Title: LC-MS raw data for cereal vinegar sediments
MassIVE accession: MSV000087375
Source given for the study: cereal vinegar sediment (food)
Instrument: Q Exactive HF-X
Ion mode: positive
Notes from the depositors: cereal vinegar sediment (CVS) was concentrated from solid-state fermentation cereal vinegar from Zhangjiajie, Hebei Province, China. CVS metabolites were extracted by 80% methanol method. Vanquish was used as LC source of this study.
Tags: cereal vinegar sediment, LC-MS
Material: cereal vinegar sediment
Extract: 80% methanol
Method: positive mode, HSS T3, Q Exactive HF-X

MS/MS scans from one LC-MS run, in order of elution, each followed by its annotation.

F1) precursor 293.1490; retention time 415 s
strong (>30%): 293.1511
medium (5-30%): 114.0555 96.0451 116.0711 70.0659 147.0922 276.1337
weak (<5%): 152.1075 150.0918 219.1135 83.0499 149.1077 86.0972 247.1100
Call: Tentative composition C15H21N2O4+.

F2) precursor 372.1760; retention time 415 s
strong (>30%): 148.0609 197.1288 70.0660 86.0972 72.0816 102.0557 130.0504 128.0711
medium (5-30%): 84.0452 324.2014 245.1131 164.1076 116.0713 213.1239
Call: Ion C16H26N3O7+, likely [M+H]+ of C16H25N3O7; structure open.

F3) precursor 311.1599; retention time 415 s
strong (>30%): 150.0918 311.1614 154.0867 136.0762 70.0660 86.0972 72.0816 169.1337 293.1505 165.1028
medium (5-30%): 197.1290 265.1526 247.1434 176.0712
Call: Fragment formulas: 154.0867 C8H12NO2+, 150.0918 C9H12NO+, 136.0762 C8H10NO+. Ion C15H23N2O5+, likely [M+H]+ of C15H22N2O5; structure open.

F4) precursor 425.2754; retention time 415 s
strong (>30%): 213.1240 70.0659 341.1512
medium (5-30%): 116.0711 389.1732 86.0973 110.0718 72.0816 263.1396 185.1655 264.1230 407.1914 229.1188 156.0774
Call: Ion C21H37N4O5+, likely [M+H]+ of C21H36N4O5; structure open. Class: Polypeptides.

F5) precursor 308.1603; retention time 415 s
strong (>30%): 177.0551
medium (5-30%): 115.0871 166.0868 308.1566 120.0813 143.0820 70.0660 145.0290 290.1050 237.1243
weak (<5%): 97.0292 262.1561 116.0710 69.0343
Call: Ion C15H22N3O4+, likely [M+H]+ of C15H21N3O4; structure open.

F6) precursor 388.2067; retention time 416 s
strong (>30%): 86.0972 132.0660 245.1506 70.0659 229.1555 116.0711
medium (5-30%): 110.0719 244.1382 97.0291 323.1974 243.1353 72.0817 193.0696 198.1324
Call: Main product ions: 245.1506 C11H21N2O4+, 132.0660 C5H10NO3+, 86.0972 C5H12N+. Ion C17H30N3O7+, likely [M+H]+ of C17H29N3O7; structure open.

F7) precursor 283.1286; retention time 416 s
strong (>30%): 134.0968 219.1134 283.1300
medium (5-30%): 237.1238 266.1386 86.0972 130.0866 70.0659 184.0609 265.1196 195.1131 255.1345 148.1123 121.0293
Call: Main product ions: 219.1134 C12H15N2O2+, 134.0968 C9H12N+. The ion is C13H19N2O5+.

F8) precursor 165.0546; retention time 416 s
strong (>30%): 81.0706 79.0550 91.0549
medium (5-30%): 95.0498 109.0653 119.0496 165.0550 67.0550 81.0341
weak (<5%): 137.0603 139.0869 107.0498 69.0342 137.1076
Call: The ion is C9H9O3+.

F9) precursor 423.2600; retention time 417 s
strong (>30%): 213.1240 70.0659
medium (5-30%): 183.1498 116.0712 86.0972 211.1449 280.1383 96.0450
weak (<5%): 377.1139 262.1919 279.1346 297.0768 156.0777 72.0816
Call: Ion C21H35N4O5+, likely [M+H]+ of C21H34N4O5; structure open. Class: Polypeptides.

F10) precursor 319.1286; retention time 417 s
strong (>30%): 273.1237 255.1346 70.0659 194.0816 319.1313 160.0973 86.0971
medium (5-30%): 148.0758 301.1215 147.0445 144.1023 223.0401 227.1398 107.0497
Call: Ion C16H19N2O5+, likely [M+H]+ of C16H18N2O5; structure open.

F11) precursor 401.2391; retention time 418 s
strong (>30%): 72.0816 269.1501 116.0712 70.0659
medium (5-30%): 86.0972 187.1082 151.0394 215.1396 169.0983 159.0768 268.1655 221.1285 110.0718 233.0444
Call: Ion C18H33N4O6+, likely [M+H]+ of C18H32N4O6; structure open.

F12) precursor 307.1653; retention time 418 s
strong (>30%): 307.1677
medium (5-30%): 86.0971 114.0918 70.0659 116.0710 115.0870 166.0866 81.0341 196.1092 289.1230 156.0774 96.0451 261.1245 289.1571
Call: Ion C16H23N2O4+, likely [M+H]+ of C16H22N2O4; structure open.

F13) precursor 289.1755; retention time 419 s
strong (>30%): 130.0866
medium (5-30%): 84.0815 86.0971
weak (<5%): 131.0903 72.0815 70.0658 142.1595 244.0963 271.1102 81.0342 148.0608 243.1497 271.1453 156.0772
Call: Fragment formulas: 130.0866 C6H12NO2+, 86.0971 C5H12N+, 84.0815 C5H10N+, 72.0815 C4H10N+. Level 3: related to the [M+H]+ ion of ValylIsoleucine, CCC(C)C(NC(=O)C(N)C(C)C)C(=O)O, with +C2H2O2 (+58.0055 Da). Likely C13H24N2O5, observed as [M+H]+. The formula is firmer than the structure.

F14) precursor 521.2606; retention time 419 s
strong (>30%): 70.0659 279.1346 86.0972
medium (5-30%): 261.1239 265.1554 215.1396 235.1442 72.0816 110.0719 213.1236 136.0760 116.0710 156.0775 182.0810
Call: Ion C25H37N4O8+, likely [M+H]+ of C25H36N4O8; structure open.

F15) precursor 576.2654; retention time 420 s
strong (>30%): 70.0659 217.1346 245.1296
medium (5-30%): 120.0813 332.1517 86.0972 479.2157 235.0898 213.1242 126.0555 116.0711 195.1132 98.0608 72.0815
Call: Ion C27H38N5O9+, likely [M+H]+ of C27H37N5O9; structure open. Class: Polypeptides.

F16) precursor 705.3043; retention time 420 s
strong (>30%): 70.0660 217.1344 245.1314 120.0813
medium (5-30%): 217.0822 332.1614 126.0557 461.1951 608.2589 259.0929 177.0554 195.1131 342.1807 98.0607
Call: Best formula C36H41FN6O8 as [M+H]+; not identified further.

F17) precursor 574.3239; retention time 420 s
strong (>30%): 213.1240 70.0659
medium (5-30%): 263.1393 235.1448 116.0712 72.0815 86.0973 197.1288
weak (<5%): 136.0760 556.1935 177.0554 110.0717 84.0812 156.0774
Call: Main product ions: 263.1393 C14H19N2O3+, 235.1448 C13H19N2O2+, 213.1240 C10H17N2O3+, 70.0659 C4H8N+. Ion C29H44N5O7+, likely [M+H]+ of C29H43N5O7; structure open. Class: Polypeptides.

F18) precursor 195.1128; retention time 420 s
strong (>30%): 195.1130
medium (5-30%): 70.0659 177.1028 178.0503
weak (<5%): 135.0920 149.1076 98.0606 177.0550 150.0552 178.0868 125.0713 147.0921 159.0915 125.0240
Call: The ion is C10H15N2O2+.
Possible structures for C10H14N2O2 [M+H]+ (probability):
O=C1C2CCCN2C(=O)C2CCCN12: 0.28
Laccarin, CC(O)=C1C(O)=NC2C1=NCCC2C: 0.06
something else: 0.66

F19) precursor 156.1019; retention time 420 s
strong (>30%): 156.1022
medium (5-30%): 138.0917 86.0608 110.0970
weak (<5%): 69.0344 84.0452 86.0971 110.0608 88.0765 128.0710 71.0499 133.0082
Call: Ion C8H14NO2+, likely [M+H]+ of C8H13NO2; structure open.

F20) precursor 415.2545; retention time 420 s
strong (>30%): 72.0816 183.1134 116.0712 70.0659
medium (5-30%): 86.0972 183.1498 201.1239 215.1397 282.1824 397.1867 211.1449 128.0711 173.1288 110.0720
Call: Ion C19H35N4O6+, likely [M+H]+ of C19H34N4O6; structure open. Class: Polypeptides.
Possible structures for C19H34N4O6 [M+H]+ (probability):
CCC(C)C(N)C(=O)NC(CO)C(=O)NC(C(=O)N1CCCC1C(=O)O)C(C)C (in silico): 0.16
something else: 0.84

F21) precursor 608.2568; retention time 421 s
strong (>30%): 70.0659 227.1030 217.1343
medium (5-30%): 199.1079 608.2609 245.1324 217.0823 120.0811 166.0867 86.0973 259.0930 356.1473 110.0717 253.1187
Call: Ion C27H38N5O11+, likely [M+H]+ of C27H37N5O11; structure open. Class: Polypeptides.

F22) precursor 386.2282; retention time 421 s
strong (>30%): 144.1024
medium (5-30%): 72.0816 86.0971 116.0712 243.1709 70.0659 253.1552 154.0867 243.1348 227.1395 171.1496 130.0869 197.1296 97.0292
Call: Ion C18H32N3O6+, likely [M+H]+ of C18H31N3O6; structure open.

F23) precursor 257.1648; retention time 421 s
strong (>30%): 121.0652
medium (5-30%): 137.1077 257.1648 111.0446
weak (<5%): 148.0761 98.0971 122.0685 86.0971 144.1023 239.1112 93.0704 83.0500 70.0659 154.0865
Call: Peaks explained: 148.0761 C9H10NO+, 137.1077 C8H13N2+, 121.0652 C8H9O+. The ion is C16H21N2O+.

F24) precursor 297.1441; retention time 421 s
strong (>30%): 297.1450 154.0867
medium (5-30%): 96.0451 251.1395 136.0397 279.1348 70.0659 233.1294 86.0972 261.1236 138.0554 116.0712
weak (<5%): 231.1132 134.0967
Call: The ion is C14H21N2O5+.

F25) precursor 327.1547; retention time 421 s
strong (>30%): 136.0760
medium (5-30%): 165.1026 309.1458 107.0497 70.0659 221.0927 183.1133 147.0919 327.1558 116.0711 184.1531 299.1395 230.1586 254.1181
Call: Fragment formulas: 309.1458 C15H21N2O5+, 221.0927 C11H13N2O3+, 165.1026 C9H13N2O+, 136.0760 C8H10NO+, 107.0497 C7H7O+, 70.0659 C4H8N+. Ion C15H23N2O6+, likely [M+H]+ of C15H22N2O6; structure open.

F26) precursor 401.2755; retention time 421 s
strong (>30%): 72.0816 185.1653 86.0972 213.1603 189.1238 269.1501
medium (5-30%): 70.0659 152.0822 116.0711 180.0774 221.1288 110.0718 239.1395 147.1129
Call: Ion C19H37N4O5+, likely [M+H]+ of C19H36N4O5; structure open. Class: Polypeptides.

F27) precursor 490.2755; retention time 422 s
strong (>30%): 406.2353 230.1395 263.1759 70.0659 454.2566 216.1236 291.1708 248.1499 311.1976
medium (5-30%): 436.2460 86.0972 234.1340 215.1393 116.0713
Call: Main product ions: 406.2353 C21H32N3O5+, 263.1759 C15H23N2O2+, 230.1395 C11H20NO4+, 70.0659 C4H8N+. Ion C22H40N3O9+, likely [M+H]+ of C22H39N3O9; structure open. Class: Carboxylic acids and derivatives.

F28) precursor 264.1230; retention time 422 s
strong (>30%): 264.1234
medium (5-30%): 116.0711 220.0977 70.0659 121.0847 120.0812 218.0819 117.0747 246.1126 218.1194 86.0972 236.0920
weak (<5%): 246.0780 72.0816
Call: Assigned ions: 220.0977 C12H14NO3+, 218.1194 C13H16NO2+, 218.0819 C12H12NO3+, 120.0812 C8H10N+, 116.0711 C5H10NO2+, 70.0659 C4H8N+. Ion C14H18NO4+, likely [M+H]+ of C14H17NO4; structure open. Class: Carboxylic acids and derivatives.

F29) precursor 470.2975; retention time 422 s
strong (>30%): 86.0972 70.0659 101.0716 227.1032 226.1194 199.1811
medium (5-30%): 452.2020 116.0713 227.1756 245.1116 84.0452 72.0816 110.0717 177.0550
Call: Assigned ions: 86.0972 C5H12N+, 70.0659 C4H8N+. Ion C22H40N5O6+, likely [M+H]+ of C22H39N5O6; structure open.

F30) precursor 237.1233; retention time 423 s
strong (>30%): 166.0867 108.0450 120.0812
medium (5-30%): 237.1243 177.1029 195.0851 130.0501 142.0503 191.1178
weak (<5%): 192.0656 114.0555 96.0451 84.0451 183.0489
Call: The ion is C12H17N2O3+. Class: Carboxylic acids and derivatives.

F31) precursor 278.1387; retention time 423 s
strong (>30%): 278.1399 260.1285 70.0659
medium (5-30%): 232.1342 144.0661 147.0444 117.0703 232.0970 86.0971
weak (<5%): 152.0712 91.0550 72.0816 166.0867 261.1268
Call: Ion C15H20NO4+, likely [M+H]+ of C15H19NO4; structure open.

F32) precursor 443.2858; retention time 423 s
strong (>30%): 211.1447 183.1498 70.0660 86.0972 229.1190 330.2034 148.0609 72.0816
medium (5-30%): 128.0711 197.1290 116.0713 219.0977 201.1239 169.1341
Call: Ion C21H39N4O6+, likely [M+H]+ of C21H38N4O6; structure open. Class: Polypeptides.

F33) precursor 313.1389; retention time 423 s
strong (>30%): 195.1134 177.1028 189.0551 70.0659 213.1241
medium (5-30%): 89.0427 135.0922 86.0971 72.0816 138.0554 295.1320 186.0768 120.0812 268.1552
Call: Tentative composition C14H21N2O6+.
